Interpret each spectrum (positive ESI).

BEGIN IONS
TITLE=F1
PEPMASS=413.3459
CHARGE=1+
95.0838 28 C7H11+
97.0758 27 C5H9N2+
100.1106 59
109.0982 17
112.0859 180 C5H10N3+
113.0699 25 C5H9N2O+
114.1002 79 C5H12N3+
115.0852 117 C5H11N2O+
116.0699 204 C5H10NO2+
117.0736 16
119.0839 40
128.1064 22
129.1049 20
130.0980 53
141.0654 19 C6H9N2O2+
156.1024 17
157.1075 24 C6H13N4O+
158.0923 393 C6H12N3O2+
175.1189 251 C6H15N4O2+
175.1436 18
176.1260 18 C8H18NO3+
256.2626 16 C16H34NO+
353.3154 28 C21H41N2O2+ (loss of CH4N2O)
354.2990 137 C21H40NO3+ (loss of CH5N3)
355.3013 32
396.3233 86 C22H42N3O3+ (loss of NH3)
397.3247 21
413.3480 999 precursor
END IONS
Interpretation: C22H44N4O3, seen as [M+H]+. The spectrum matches C16:0 N-Acyl Arginine, CCCCCCCCCCCCCCCC(=O)NC(CCCN=C(N)N)C(=O)O (MSI level 2). Chain, branch and double-bond positions are not determined. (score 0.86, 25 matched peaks). Retention 9.9 min.

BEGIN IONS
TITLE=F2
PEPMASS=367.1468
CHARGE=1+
118.0643 245 C8H8N+
130.0646 375 C9H8N+
132.0805 141 C9H10N+
144.0804 449 C10H10N+
146.0598 864 C9H8NO+
156.0809 405 C11H10N+
168.0814 109 C12H10N+
170.0596 133 C11H8NO+
172.0612 92 C7H10NO4+
175.0344 76
182.0599 88 C12H8NO+
183.0917 97 C12H11N2+
184.0755 86 C12H10NO+
188.0710 999 C11H10NO2+
189.0728 122
200.0550 74
202.0859 118 C12H12NO2+
218.0670 151
229.0972 457 C13H13N2O2+
230.0827 84
236.0326 157
240.1013 72 C15H14NO2+
258.1137 136 C15H16NO3+
276.1226 152 C15H18NO4+ (loss of C2H5NO3)
303.1350 95 C16H19N2O4+ (loss of CH2O2 + H2O)
321.1582 74
332.1130 297 C17H18NO6+ (loss of H2O + NH3)
349.1390 129
END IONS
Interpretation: Level 3: C17H22N2O7 | [M+H]+ | 1-beta-D-Glucopyranosyl-L-tryptophan or isomer | NC(Cc1cn(C2OC(CO)C(O)C(O)C2O)c2ccccc12)C(=O)O. Retention 1.7 min.

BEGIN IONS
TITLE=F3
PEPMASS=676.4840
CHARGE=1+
95.0843 89 C7H11+
99.0796 42 C6H11O+
102.0663 131
108.0847 45
109.1002 56 C8H13+
115.0745 38
117.0902 119 C6H13O2+
124.0798 109
133.0854 241
135.1163 35
144.0764 52
146.0933 52
155.0981 38
166.0897 48
177.1122 86
210.1158 33
211.2057 64 C14H27O+
285.2424 31
294.2791 45 C19H36NO+
535.4716 999 C34H63O4+
536.4754 347
537.4799 65
END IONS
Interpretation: Level 3: PE 31:1 | C36H70NO8P | [M+H]+. Retention 13.8 min.

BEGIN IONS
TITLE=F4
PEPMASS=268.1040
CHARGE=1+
130.0649 104 C9H8N+
142.0647 239 C10H8N+
143.0662 31
155.0600 62 C10H7N2+
156.0443 85 C10H6NO+
156.0665 33
157.0759 58 C10H9N2+
169.0764 44 C11H9N2+ (loss of C4H5NO2)
183.0547 36
196.0869 659 C12H10N3+ (loss of C3H4O2)
197.0891 101
209.0589 31
222.0664 258
222.1021 64 C14H12N3+ (loss of CH2O2)
223.0695 36
223.1063 34
224.1182 999 C14H14N3+ (loss of CO2)
225.1211 124
250.0973 599 C15H12N3O+ (loss of H2O)
251.1011 84
END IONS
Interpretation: Likely formula C15H13N3O2 ([M+H]+, ion C15H14N3O2+). Estimated probability 0.99. Retention 3.6 min.
Candidates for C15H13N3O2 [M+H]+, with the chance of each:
- O=C(O)c1c(-c2c[nH]c3ccccc23)nc2n1CCC2 (in silico): 13%
- other: 87%

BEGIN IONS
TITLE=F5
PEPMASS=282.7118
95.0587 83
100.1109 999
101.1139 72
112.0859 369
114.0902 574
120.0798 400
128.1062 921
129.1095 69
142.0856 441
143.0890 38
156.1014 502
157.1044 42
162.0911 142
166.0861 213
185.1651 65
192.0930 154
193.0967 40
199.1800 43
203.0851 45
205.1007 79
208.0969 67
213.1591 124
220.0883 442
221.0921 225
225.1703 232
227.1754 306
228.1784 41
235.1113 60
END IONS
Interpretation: Unknown. Retention 4.5 min.

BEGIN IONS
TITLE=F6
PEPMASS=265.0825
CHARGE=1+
103.0526 74 C8H7+
105.0323 74 C7H5O+
115.0533 544 C9H7+
116.0569 67
131.0484 98 C9H7O+
143.0478 41 C10H7O+
159.0437 88 C10H7O2+
165.0705 132 C13H9+
178.0780 62
189.0697 74 C15H9+ (loss of C2H4O3)
190.0779 100
191.0856 999 C15H11+ (loss of C2H2O3)
192.0889 172
202.0781 64
203.0854 126 C16H11+ (loss of CH2O3)
219.0802 178 C16H11O+ (loss of CH2O2)
END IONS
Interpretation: Ion formula C17H13O3+; adduct and structure open. Estimated probability 1.00. Retention 9.5 min.

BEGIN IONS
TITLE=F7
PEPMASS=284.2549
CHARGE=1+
95.0844 651 C7H11+
96.0874 45
97.1001 90 C7H13+
109.1004 300 C8H13+
110.1037 34
123.1159 96 C9H15+
137.1316 30
191.0852 186
192.0928 288
193.0962 55
202.0780 76
203.0851 81
204.0909 39
205.0993 35
220.0880 270
221.0918 51
224.2374 999 C15H30N+ (loss of C2H4O2)
225.2405 119
266.2478 66 C17H32NO+ (loss of H2O)
END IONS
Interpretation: Ion formula C17H34NO2+; adduct and structure open. Estimated probability 0.93. Retention 10.4 min.

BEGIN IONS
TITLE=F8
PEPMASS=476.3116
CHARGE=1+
97.0991 33
100.1105 88 C6H14N+
104.0517 424 C4H10NS+
114.0902 38
128.1067 52 C7H14NO+
129.1016 294 C6H13N2O+
130.0855 528 C6H12NO2+
131.0892 38
142.0847 33
147.1123 859 C6H15N2O2+
148.1151 68
163.1483 101 C12H19+
181.1581 76 C12H21O+
198.1850 999 C12H24NO+
199.1885 113
254.2111 146 C15H28NO2+
278.1530 77 C11H24N3O3S+
302.2152 69 C16H32NO2S+
330.2090 58 C17H32NO3S+
476.3147 715 precursor
END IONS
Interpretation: Likely formula C23H45N3O5S ([M+H]+, ion C23H46N3O5S+). Estimated probability 0.99. Retention 7.6 min.
Candidates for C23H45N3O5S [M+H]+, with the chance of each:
- CCCCCCCCCC(O)CC(=O)NC(CCSC)C(=O)NC(CCCCN)C(=O)O (in silico): 21%
- other: 79%

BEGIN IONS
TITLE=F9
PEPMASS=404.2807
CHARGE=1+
97.0997 110 C7H13+
102.0545 114 C4H8NO2+
104.0512 926 C4H10NS+
105.0538 61
107.0833 59 C8H11+
111.1152 42 C8H15+
125.0976 30
133.0311 518 C5H9O2S+
135.1174 32
144.0662 31
150.0576 999 C5H12NO2S+
151.0603 51
152.0533 53 C8H10NS+
219.2123 33
237.2183 33
254.2480 145 C16H32NO+
338.2683 128 C20H36NO3+ (loss of CH6OS)
339.2735 36
356.2794 63 C20H38NO4+ (loss of CH4S)
386.2717 37
END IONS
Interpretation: Likely formula C21H41NO4S ([M+H]+, ion C21H42NO4S+). Likely class: Carboxylic acids and derivatives. Estimated probability 0.99. Retention 11.6 min.

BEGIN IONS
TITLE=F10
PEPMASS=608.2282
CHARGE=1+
126.0546 99 C6H8NO2+
128.0703 122 C6H10NO2+
138.0546 448 C7H8NO2+
139.0588 65
146.0796 36
168.0656 246 C8H10NO3+
170.0817 463 C8H12NO3+
171.0839 77
186.0785 35
188.0918 999 C8H14NO4+
189.0950 75
200.0562 34
204.0862 137 C8H14NO5+
218.0654 209 C8H12NO6+
236.0771 61 C8H14NO7+
405.1484 125 C16H25N2O10+
406.1542 70 C13H28NO13+
421.1459 237
422.1469 35
423.1632 79
424.1620 33
608.2300 377 precursor
END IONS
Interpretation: Ion formula C24H38N3O15+; adduct and structure open. Likely class: Organooxygen compounds. Estimated probability 0.95. Retention 3.4 min.

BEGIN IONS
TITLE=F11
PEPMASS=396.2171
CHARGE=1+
95.0593 88
97.0994 100 C7H13+
100.1109 167 C6H14N+
102.0535 57 C4H8NO2+
104.0513 999 C4H10NS+
105.0559 57
105.0677 76 C8H9+
114.0906 158 C6H12NO+
117.0695 281 C9H9+
128.1079 93 C7H14NO+
131.0848 543 C10H11+
133.0314 503 C5H9O2S+
150.0579 915 C5H12NO2S+
150.1280 63 C10H16N+
151.0598 53
152.0535 49 C8H10NS+
169.0998 51 C13H13+
210.1523 82
213.1734 58
220.0878 60
229.1593 52
234.8390 52
246.1838 101 C16H24NO+
310.2465 82
321.1083 85
330.2068 162
340.2598 55
348.2133 52 C20H30NO4+ (loss of CH4S)
END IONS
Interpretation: Likely formula C21H33NO4S ([M+H]+, ion C21H34NO4S+). Estimated probability 0.90. Retention 9.3 min.

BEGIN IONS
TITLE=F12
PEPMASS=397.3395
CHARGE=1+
95.0842 72 C7H11+
97.0997 66 C7H13+
98.0589 42 C5H8NO+
115.0857 550 C5H11N2O+
116.0698 999 C5H10NO2+
117.0722 84
133.0964 352 C5H13N2O2+
334.3096 74 C22H40NO+ (loss of CH5NO2)
380.3133 42 C23H42NO3+ (loss of NH3)
397.3428 494 precursor
END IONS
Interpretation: Likely formula C23H44N2O3 ([M+H]+, ion C23H45N2O3+). Likely class: Carboxylic acids and derivatives. Estimated probability 0.99. Retention 10.3 min.

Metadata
Organism: Photorhabdus or Xenorhabdus
MS platform: impact
Study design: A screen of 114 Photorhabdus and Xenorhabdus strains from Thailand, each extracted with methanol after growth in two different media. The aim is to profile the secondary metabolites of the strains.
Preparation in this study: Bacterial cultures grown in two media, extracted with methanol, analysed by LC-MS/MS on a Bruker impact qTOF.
This injection: material: bacterial culture extract; method: Bruker impact qTOF LC-MS/MS; extract: methanol
Study: PhotoXeno Thai screen
MassIVE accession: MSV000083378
